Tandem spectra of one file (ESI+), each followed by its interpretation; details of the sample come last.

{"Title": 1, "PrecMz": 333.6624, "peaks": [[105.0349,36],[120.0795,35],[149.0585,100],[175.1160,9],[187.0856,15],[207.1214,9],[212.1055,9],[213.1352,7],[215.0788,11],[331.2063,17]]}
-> Not annotated. Eluted at 0.8 min.

{"Title": 2, "ChargeState": "1+", "PrecMz": 205.0965, "peaks": [[115.0541,30,"C9H7+ loss of C2H6N2O2"],[117.0575,18,"C8H7N+•"],[118.0649,100,"C8H8N+ (*c1c[nH]c2ccccc12)"],[130.0646,16,"C9H8N+ indolylmethyl (quinolinium)"],[132.0797,27,"C9H10N+ (*Cc1c[nH]c2ccccc12)"],[142.0641,23,"C10H8N+ loss of CH5NO2"],[143.0722,61,"C10H9N+•"],[144.0789,35],[146.0592,62,"C9H8NO+ loss of C2H5NO"],[170.0591,20,"C11H8NO+ loss of H2O + NH3"]]}
-> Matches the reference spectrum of Tryptophan. Formula C11H12N2O2, ion [M+H]+, structure c1ccc2c(CC(N)C(=O)O)c[nH]c2c1. Eluted at 0.8 min.

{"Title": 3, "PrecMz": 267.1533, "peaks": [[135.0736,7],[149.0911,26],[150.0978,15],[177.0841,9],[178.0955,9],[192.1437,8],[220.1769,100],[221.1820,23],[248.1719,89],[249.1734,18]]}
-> No confident match or formula. Eluted at 4.1 min.

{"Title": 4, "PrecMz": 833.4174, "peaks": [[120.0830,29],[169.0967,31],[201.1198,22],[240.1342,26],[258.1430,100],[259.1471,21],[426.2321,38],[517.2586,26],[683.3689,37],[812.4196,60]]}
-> Unknown. Eluted at 4.5 min.

{"Title": 5, "ChargeState": "1+", "PrecMz": 255.1577, "peaks": [[111.0793,17,"C7H11O+"],[135.0804,100,"C9H11O+"],[136.0832,15],[149.0932,14],[181.0842,38,"C10H13O3+ loss of C4H10O"],[191.1400,16],[193.1543,12],[195.1374,76,"C12H19O2+ loss of C2H4O2"],[196.1400,27],[237.1485,34,"C14H21O3+ loss of H2O"]]}
-> Ion formula C14H23O4+; adduct and structure open. (p = 0.94). Eluted at 4.8 min.

{"Title": 6, "ChargeState": "1+", "PrecMz": 600.3275, "peaks": [[104.1067,19,"C5H14NO+"],[113.0617,6],[124.9976,11],[143.1080,7],[184.0722,100],[254.1753,5,"C14H24NO3+"],[255.0932,6],[415.2504,10],[583.3168,6],[600.3265,16,"C30H51NO9P+ precursor"]]}
-> Ion formula C30H51NO9P+; adduct and structure open. Likely class: Glycerophospholipids. (p = 0.91). Eluted at 4.9 min.

{"Title": 7, "ChargeState": "1+", "PrecMz": 568.3395, "peaks": [[86.0981,1],[104.1071,13,"C5H14NO+"],[125.0011,3],[184.0724,100],[185.0753,7],[258.1104,3],[507.2472,2],[550.3292,5,"C30H49NO6P+ loss of H2O"],[551.3318,1],[568.3402,18,"C30H51NO7P+ precursor"]]}
-> [M+H]+ of LPC 22:6, C30H50NO7P (rule-based lipid annotation). Eluted at 6.3 min.

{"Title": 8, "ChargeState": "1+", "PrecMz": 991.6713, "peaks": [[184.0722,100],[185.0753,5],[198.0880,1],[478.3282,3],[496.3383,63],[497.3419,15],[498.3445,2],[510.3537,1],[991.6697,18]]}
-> Ion formula C48H101N2O14P2+; adduct and structure open. (p = 0.98). Eluted at 6.4 min.

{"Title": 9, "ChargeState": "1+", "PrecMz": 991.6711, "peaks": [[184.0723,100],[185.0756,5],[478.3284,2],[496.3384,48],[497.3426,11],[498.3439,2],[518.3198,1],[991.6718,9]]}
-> Ion formula C48H101N2O14P2+; adduct and structure open. (p = 0.98). Eluted at 6.4 min.

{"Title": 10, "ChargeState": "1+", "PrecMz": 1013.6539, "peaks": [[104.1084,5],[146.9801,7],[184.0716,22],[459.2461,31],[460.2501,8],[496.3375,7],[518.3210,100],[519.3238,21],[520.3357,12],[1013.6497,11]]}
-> Ion formula C48H100N2NaO14P2+; adduct and structure open. (p = 0.99). Eluted at 6.4 min.

{"Title": 11, "ChargeState": "1+", "PrecMz": 518.3204, "peaks": [[104.1071,21,"C5H14NO+"],[146.9811,13,"C2H5NaO4P+"],[184.0721,5],[313.2719,20,"C19H37O3+"],[314.2748,4],[459.2465,100,"C21H41NaO7P+ loss of C3H9N"],[460.2506,20],[461.2526,4],[478.3268,3],[518.3198,11,"C24H50NNaO7P+ precursor"]]}
-> Tentative: LPC 16:0 (C24H50NO7P, [M+Na]+). Eluted at 6.5 min.

{"Title": 12, "ChargeState": "1+", "PrecMz": 546.3538, "peaks": [[86.0969,2],[104.1070,16,"C5H14NO+"],[124.9996,5,"C2H6O4P+"],[184.0721,100],[185.0764,5],[258.1076,2],[339.2867,1],[363.2881,1],[528.3422,3],[546.3527,12,"C28H53NO7P+ precursor"]]}
-> [M+H]+ of LPC 20:3, C28H52NO7P (rule-based lipid annotation). Eluted at 6.6 min.

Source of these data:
Sample origin: Mus musculus
Instrument: impact
Study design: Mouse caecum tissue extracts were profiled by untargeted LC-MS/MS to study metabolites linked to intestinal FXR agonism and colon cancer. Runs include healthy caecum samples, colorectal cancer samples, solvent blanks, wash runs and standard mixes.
Sample metadata: material: caecum tissue; health: colorectal cancer; method: C18 RP-UHPLC, Bruker Maxis Impact, positive ESI; extract: methanol-water (1:1)
Project: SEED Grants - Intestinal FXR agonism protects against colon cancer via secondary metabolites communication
